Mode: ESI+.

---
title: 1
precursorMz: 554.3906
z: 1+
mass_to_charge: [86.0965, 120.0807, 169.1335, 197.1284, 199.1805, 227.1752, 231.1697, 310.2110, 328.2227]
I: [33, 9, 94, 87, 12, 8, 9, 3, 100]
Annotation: Ion C28H52N5O6+, likely [M+H]+ of C28H51N5O6; structure open. Class: Polypeptides. Estimated probability 0.99. Retention time: 2.8 min.
Fragment ions: 328.2227 C16H30N3O4+; 231.1697 C11H23N2O3+; 227.1752 C12H23N2O2+; 199.1805 C11H23N2O+; 197.1284 C10H17N2O2+; 169.1335 C9H17N2O+; 120.0807 C8H10N+; 86.0965 C5H12N+

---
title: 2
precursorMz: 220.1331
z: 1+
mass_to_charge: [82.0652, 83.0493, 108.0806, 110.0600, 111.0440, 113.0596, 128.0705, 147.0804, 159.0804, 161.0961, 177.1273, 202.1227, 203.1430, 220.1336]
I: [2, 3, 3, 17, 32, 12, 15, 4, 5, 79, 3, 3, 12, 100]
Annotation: Ion C13H18NO2+, likely [M+H]+ of C13H17NO2; structure open. Estimated probability 0.83. Retention time: 2.7 min.
Fragment ions: 220.1336 C13H18NO2+ (precursor); 161.0961 C11H13O+; 159.0804 C11H11O+; 147.0804 C10H11O+; 128.0705 C6H10NO2+; 113.0596 C6H9O2+; 111.0440 C6H7O2+; 110.0600 C6H8NO+; 83.0493 C5H7O+

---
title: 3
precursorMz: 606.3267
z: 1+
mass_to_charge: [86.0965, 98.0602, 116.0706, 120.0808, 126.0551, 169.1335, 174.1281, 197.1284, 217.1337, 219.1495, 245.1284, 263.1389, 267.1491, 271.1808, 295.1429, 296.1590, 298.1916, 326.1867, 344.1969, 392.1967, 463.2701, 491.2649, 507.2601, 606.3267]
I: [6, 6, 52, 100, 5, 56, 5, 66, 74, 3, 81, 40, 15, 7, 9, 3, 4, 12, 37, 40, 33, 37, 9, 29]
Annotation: Ion C33H44N5O6+, likely [M+H]+ of C33H43N5O6; structure open. Class: Polypeptides. Estimated probability 1.00. Retention time: 2.9 min.
Candidates for C33H43N5O6 [M+H]+, with the chance of each: CC(C)C(N)C(=O)N1CCCC1C(=O)NC(Cc1ccccc1)C(=O)NC(Cc1ccccc1)C(=O)N1CCCC1C(=O)O (in silico) (22%); not listed (78%)
Fragment ions: 606.3267 C33H44N5O6+ (precursor); 507.2601 C28H35N4O5+; 491.2649 C28H35N4O4+; 463.2701 C27H35N4O3+; 392.1967 C23H26N3O3+; 344.1969 C19H26N3O3+; 326.1867 C19H24N3O2+; 271.1808 C17H23N2O+; 267.1491 C17H19N2O+; 263.1389 C14H19N2O3+; 245.1284 C14H17N2O2+; 217.1337 C13H17N2O+; 197.1284 C10H17N2O2+; 174.1281 C12H16N+; 169.1335 C9H17N2O+; 126.0551 C6H8NO2+; 120.0808 C8H10N+; 116.0706 C5H10NO2+; 98.0602 C5H8NO+; 86.0965 C5H12N+

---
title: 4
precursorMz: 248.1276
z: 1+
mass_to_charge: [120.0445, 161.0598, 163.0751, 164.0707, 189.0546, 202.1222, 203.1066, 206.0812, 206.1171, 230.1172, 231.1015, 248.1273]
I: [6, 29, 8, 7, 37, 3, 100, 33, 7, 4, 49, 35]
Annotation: The ion is C14H18NO3+. Estimated probability 1.00. Retention time: 2.9 min.
Fragment ions: 248.1273 C14H18NO3+ (precursor); 231.1015 C14H15O3+; 206.1171 C12H16NO2+; 206.0812 C11H12NO3+; 203.1066 C13H15O2+; 189.0546 C11H9O3+; 164.0707 C9H10NO2+; 163.0751 C10H11O2+; 161.0598 C10H9O2+; 120.0445 C7H6NO+

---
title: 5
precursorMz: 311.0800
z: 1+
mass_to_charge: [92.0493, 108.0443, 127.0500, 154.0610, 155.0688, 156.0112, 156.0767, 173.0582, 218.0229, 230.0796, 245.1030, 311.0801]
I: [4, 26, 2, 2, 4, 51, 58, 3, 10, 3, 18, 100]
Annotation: Sulfadimethoxine, C12H14N4O4S, [M+H]+, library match (level 2). SMILES COc1cc(NS(=O)(=O)c2ccc(N)cc2)nc(OC)n1. Compound class: Benzenoids > Benzene and substituted derivatives. Retention time: 2.9 min.
Fragment ions: 311.0801 C12H15N4O4S+ (precursor); 245.1030 C12H13N4O2+; 218.0229 C6H8N3O4S+ from *S(=O)(=O)Nc1cc(OC)nc(OC)n1; 156.0767 C6H10N3O2+ from *Nc1cc(OC)nc(OC)n1; 156.0112 C6H6NO2S+ from *S(=O)(=O)c1ccc(N)cc1; 154.0610 C6H8N3O2+ from *Nc1cc(OC)nc(OC)n1; 127.0500 C5H7N2O2+; 108.0443 C6H6NO+; 92.0493 C6H6N+ from *c1ccc(N)cc1

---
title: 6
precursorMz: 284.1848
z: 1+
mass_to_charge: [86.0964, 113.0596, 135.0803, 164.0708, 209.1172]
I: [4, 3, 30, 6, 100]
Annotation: Tentative composition C15H26NO4+. Estimated probability 0.59. Retention time: 2.9 min.
Fragment ions: 209.1172 C12H17O3+; 135.0803 C9H11O+

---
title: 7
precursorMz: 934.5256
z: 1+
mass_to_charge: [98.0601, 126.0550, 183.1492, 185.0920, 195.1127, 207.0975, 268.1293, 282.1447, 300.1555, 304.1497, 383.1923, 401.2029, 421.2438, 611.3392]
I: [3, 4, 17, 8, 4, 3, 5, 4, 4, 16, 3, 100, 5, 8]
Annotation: No confident match or formula. Retention time: 2.8 min.

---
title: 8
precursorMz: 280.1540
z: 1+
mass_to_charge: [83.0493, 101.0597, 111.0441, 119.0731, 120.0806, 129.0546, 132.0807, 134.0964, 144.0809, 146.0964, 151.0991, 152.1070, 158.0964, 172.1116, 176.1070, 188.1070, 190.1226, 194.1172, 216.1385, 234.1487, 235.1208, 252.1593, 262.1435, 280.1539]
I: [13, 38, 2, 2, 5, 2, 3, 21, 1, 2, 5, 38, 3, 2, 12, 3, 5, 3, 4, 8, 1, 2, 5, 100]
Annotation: The ion is C15H22NO4+. Estimated probability 1.00. Retention time: 2.7 min.
Fragment ions: 280.1539 C15H22NO4+ (precursor); 262.1435 C15H20NO3+; 252.1593 C14H22NO3+; 234.1487 C14H20NO2+; 216.1385 C14H18NO+; 194.1172 C11H16NO2+; 190.1226 C12H16NO+; 188.1070 C12H14NO+; 176.1070 C11H14NO+; 172.1116 C12H14N+; 158.0964 C11H12N+; 152.1070 C9H14NO+; 151.0991 C9H13NO+•; 146.0964 C10H12N+; 134.0964 C9H12N+; 132.0807 C9H10N+; 129.0546 C6H9O3+; 120.0806 C8H10N+; 111.0441 C6H7O2+; 101.0597 C5H9O2+; 83.0493 C5H7O+

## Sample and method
Sample origin: Homo sapiens
Instrument: Q Exactive
Extract: methanol-water (1:1)
Material: tooth powder
Method: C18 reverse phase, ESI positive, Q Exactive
Clinical group: no disease reported
Dataset: phase2 1000 teeth
Keywords: Teeth, Stains
MassIVE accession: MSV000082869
